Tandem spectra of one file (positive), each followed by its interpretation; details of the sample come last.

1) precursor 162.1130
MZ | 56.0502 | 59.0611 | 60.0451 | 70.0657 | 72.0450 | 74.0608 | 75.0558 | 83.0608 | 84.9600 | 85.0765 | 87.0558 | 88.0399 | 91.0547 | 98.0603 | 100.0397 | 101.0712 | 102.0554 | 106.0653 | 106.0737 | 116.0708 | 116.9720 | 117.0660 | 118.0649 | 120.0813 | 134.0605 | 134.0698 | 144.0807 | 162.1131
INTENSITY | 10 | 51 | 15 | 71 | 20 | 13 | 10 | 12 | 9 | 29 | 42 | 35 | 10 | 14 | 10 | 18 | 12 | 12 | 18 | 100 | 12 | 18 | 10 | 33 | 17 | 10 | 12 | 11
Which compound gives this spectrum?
Ion formula C7H16NO3+; adduct and structure open. tR 122 s.
Peak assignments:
  162.1131 precursor
  116.0708 C5H10NO2+ (loss of C2H6O)
  102.0554 C4H8NO2+ (loss of C3H8O)
  100.0397 C4H6NO2+ (loss of C3H10O)
  98.0603 C5H8NO+ (loss of C2H8O2)
  91.0547 C7H7+ (loss of H9NO3)
  88.0399 C3H6NO2+ (loss of C4H10O)
  74.0608 C3H8NO+ (loss of C4H8O2)
  72.0450 C3H6NO+ (loss of C4H10O2)
  70.0657 C4H8N+ (loss of C3H8O3)
  60.0451 C2H6NO+ (loss of C5H10O2)
  56.0502 C3H6N+ (loss of C4H10O3)

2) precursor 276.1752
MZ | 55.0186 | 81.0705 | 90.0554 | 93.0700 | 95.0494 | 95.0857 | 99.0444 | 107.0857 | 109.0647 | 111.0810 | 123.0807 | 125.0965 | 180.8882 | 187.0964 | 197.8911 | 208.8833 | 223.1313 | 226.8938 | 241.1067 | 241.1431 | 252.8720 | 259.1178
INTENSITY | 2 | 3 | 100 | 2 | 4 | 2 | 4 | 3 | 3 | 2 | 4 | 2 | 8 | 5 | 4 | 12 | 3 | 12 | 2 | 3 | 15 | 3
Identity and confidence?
Unknown. tR 122 s.

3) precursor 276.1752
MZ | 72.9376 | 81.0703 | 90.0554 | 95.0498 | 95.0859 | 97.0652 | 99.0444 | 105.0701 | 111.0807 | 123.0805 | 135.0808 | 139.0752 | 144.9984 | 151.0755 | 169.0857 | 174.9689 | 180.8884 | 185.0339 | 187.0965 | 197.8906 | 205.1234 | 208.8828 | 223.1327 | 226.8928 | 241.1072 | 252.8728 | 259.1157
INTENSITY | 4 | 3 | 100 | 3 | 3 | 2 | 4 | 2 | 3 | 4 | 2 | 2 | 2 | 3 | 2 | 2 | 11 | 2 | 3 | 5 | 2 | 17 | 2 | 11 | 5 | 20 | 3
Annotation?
Not annotated. tR 120 s.

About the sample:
Source given for the study: chemicals
Acquired on: Q Exactive Plus
Preparation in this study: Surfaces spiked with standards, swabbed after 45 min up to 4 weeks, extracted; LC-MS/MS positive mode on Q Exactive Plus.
Material: hydroxybupropion
Dose: 0.0005 uM
Time: 2880 min
Setting: Metal surface
Project: Swabbing Project Massive Documents data
Keywords: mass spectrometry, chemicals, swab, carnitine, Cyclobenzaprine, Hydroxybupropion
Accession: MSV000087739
